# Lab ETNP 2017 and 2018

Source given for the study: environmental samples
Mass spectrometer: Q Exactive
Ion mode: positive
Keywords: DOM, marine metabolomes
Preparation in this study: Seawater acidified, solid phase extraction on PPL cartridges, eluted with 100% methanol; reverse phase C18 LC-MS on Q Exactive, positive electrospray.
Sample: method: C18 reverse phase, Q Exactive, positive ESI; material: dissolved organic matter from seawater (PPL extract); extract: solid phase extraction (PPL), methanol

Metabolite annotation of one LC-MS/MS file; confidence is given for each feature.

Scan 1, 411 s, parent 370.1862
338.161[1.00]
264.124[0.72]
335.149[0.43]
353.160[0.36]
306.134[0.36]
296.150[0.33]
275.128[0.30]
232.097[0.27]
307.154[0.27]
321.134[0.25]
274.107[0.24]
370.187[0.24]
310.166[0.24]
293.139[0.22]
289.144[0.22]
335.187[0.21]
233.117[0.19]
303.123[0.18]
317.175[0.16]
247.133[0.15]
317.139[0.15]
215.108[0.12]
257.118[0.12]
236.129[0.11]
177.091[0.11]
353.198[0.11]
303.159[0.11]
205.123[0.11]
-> Peaks explained: 338.161 C17H24NO6+, 335.149 C18H23O6+, 264.124 C14H18NO4+. Composition C18H28NO7+; not identified further. (p = 1.00)

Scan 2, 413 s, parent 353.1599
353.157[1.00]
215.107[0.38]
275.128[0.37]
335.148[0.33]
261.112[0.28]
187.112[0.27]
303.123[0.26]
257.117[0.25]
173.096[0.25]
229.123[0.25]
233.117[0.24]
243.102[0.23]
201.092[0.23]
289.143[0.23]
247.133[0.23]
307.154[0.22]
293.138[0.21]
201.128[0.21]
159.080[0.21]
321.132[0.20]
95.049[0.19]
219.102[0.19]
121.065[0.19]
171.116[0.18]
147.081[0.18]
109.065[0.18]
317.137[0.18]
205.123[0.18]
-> No annotation.

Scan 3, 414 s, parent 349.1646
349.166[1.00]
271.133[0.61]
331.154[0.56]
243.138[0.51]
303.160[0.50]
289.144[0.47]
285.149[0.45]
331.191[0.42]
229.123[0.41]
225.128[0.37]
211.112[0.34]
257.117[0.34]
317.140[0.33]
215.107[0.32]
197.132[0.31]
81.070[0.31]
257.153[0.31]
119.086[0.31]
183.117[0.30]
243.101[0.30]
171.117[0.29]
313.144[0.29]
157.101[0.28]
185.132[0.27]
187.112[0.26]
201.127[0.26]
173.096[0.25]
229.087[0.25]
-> Fragment formulas: 331.154 C19H23O5+, 271.133 C17H19O3+. Composition C19H25O6+; not identified further. (p = 1.00)

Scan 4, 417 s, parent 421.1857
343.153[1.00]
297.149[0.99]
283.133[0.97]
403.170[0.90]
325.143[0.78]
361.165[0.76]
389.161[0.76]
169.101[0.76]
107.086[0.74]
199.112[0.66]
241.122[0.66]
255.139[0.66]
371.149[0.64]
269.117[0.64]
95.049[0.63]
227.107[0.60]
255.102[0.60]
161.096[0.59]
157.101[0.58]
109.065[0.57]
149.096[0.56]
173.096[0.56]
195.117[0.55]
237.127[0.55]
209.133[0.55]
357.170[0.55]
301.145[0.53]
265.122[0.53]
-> No annotation.

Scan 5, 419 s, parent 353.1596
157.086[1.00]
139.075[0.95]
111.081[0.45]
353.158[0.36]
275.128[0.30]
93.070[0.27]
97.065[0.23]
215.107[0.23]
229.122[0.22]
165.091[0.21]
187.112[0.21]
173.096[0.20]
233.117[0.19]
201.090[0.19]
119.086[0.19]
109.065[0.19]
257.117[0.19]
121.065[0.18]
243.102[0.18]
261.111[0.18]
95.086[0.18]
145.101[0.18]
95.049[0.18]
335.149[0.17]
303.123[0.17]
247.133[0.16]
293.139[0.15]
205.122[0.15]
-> Fragments: 157.086 C8H13O3+, 139.075 C8H11O2+. Likely formula C18H24O7 ([M+H]+, ion C18H25O7+). (p = 0.85)

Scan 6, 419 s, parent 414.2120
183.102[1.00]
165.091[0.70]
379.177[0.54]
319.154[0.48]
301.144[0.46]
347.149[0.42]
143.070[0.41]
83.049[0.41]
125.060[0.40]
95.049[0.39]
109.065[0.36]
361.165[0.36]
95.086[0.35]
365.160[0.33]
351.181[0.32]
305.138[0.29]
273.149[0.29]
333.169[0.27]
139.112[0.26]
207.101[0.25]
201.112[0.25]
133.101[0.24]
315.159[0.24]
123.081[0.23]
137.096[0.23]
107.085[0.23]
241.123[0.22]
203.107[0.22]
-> Main product ions: 183.102 C10H15O3+, 165.091 C10H13O2+. Composition C20H32NO8+; not identified further. (p = 1.00)

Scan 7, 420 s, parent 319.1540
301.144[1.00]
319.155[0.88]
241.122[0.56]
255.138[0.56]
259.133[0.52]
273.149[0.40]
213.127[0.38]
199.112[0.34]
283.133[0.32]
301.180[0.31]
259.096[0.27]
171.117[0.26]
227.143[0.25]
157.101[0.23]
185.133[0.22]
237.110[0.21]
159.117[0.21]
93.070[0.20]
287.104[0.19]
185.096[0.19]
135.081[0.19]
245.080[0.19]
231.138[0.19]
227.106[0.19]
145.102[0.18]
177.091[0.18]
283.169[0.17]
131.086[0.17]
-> Assigned ions: 301.144 C18H21O4+, 259.133 C16H19O3+, 255.138 C17H19O2+, 241.122 C16H17O2+. Composition C18H23O5+; not identified further. (p = 1.00)

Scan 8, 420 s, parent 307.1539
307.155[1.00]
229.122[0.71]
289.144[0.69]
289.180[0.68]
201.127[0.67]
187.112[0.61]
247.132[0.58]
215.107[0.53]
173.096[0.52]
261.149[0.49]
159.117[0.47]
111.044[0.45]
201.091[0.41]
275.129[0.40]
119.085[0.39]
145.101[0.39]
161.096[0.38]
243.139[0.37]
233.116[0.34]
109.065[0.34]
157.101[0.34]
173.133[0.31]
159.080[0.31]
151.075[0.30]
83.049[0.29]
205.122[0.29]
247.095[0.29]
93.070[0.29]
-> Assigned ions: 289.144 C17H21O4+, 229.122 C15H17O2+, 201.127 C14H17O+, 187.112 C13H15O+. Composition C17H23O5+; not identified further. (p = 1.00)
